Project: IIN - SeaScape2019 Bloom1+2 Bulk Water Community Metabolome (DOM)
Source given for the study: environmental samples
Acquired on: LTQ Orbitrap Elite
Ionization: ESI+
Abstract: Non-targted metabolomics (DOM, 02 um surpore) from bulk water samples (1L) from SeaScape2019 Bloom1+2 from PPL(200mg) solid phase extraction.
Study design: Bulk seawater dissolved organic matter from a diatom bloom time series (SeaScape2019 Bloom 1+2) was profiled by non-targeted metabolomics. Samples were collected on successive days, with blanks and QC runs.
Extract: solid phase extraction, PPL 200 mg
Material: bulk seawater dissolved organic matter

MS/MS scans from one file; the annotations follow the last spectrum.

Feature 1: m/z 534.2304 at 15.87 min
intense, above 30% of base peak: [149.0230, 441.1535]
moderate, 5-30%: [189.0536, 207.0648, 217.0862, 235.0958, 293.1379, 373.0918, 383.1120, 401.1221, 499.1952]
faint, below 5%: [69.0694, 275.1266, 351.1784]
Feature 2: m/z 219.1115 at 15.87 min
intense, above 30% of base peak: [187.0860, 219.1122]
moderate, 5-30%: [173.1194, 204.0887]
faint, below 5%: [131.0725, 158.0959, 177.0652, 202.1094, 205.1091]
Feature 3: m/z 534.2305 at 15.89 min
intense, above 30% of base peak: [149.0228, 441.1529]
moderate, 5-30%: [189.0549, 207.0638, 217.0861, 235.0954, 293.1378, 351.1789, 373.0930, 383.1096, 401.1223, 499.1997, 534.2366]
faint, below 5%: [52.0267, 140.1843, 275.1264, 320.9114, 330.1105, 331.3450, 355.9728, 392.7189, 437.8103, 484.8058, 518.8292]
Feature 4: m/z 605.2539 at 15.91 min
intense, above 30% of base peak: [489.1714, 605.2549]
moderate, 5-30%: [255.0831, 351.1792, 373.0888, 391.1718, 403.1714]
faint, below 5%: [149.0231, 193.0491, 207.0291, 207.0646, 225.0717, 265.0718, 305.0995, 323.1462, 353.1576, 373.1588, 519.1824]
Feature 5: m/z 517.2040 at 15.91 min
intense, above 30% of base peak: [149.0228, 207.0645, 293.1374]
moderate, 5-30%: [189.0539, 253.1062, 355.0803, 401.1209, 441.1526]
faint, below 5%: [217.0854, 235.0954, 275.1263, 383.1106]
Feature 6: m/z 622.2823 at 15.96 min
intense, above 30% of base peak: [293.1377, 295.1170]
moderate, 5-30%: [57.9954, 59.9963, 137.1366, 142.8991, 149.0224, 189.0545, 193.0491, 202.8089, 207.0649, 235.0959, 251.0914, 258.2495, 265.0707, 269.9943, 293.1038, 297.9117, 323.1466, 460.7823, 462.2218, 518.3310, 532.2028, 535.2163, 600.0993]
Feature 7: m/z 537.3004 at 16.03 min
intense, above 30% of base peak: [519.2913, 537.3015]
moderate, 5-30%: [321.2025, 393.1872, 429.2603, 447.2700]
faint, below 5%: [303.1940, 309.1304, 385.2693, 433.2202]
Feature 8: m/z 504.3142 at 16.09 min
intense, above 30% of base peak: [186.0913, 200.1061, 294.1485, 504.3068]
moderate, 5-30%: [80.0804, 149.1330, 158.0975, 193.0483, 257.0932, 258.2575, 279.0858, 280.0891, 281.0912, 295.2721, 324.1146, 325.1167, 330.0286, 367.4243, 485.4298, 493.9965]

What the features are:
1 (534.2304): Likely formula C27H32O10 ([M+NH4]+, ion C27H36NO10+). Estimated probability 0.99.
Annotated peaks: 149.0230 C8H5O3+; 189.0536 C11H9O3+; 207.0648 C11H11O4+; 217.0862 C13H13O3+; 235.0958 C13H15O4+; 275.1266 C16H19O4+; 293.1379 C16H21O5+; 351.1784 C19H27O6+; 373.0918 C19H17O8+; 401.1221 C21H21O8+; 441.1535 C24H25O8+ loss of C3H11NO2; 499.1952 C27H31O9+ loss of H2O + NH3
2 (219.1115): Likely formula C12H14N2O2 ([M+H]+, ion C12H15N2O2+). Estimated probability 0.95.
Annotated peaks: 158.0959 C11H12N+ loss of CH3NO2; 177.0652 C9H9N2O2+ loss of C3H6; 187.0860 C11H11N2O+ loss of CH4O; 204.0887 C11H12N2O2+•; 219.1122 precursor
Ranked candidates for C12H14N2O2 [M+H]+: 2,2,4-trimethyl-6-nitro-1H-quinoline, CC1=CC(C)(C)Nc2ccc([N+](=O)[O-])cc21, p=31%; 2,2,4-trimethyl-7-nitro-1H-quinoline, CC1=CC(C)(C)Nc2cc([N+](=O)[O-])ccc21, p=21%; 1,3,3-trimethyl-2-methylidene-5-nitroindole, C=C1N(C)c2ccc([N+](=O)[O-])cc2C1(C)C, p=6%; something else, p=42%
3 (534.2305): Likely formula C27H32O10 ([M+NH4]+, ion C27H36NO10+). Estimated probability 0.99.
Annotated peaks: 149.0228 C8H5O3+; 189.0549 C11H9O3+; 207.0638 C11H11O4+; 217.0861 C13H13O3+; 235.0954 C13H15O4+; 293.1378 C16H21O5+; 351.1789 C19H27O6+; 401.1223 C21H21O8+; 441.1529 C24H25O8+ loss of C3H11NO2; 534.2366 precursor
4 (605.2539): Likely formula C29H42O12 ([M+Na]+, ion C29H42NaO12+).
Annotated peaks: 149.0231 C8H5O3+; 207.0646 C11H11O4+; 255.0831 C10H16NaO6+; 323.1462 C15H24NaO6+; 351.1792 C19H27O6+; 373.0888 C17H18NaO8+; 391.1718 C19H28NaO7+; 403.1714 C20H28NaO7+; 489.1714 C23H30NaO10+; 605.2549 precursor
5 (517.2040): Ion formula C27H33O10+; adduct and structure open. Estimated probability 0.92.
Annotated peaks: 149.0228 C8H5O3+; 189.0539 C11H9O3+; 207.0645 C11H11O4+; 217.0854 C13H13O3+; 253.1062 C13H17O5+; 293.1374 C16H21O5+; 355.0803 C19H15O7+; 383.1106 C21H19O7+; 401.1209 C21H21O8+; 441.1526 C24H25O8+ loss of C3H8O2
6 (622.2823): Likely formula C31H40O12 ([M+NH4]+, ion C31H44NO12+). Class: Carboxylic acids and derivatives. Estimated probability 0.90.
Annotated peaks: 149.0224 C8H5O3+; 189.0545 C11H9O3+; 193.0491 C10H9O4+; 207.0649 C11H11O4+; 235.0959 C13H15O4+; 251.0914 C13H15O5+; 265.0707 C13H13O6+; 293.1377 C16H21O5+; 295.1170 C15H19O6+; 535.2163 C27H35O11+ loss of C4H9NO
7 (537.3004): Likely formula C27H46O9 ([M+Na]+, ion C27H46NaO9+).
Annotated peaks: 321.2025 C17H30NaO4+; 393.1872 C19H30NaO7+; 429.2603 C24H38NaO5+; 447.2700 C24H40NaO6+ loss of C3H6O3; 519.2913 C27H44NaO8+ loss of H2O; 537.3015 precursor
8 (504.3142): Unassigned.
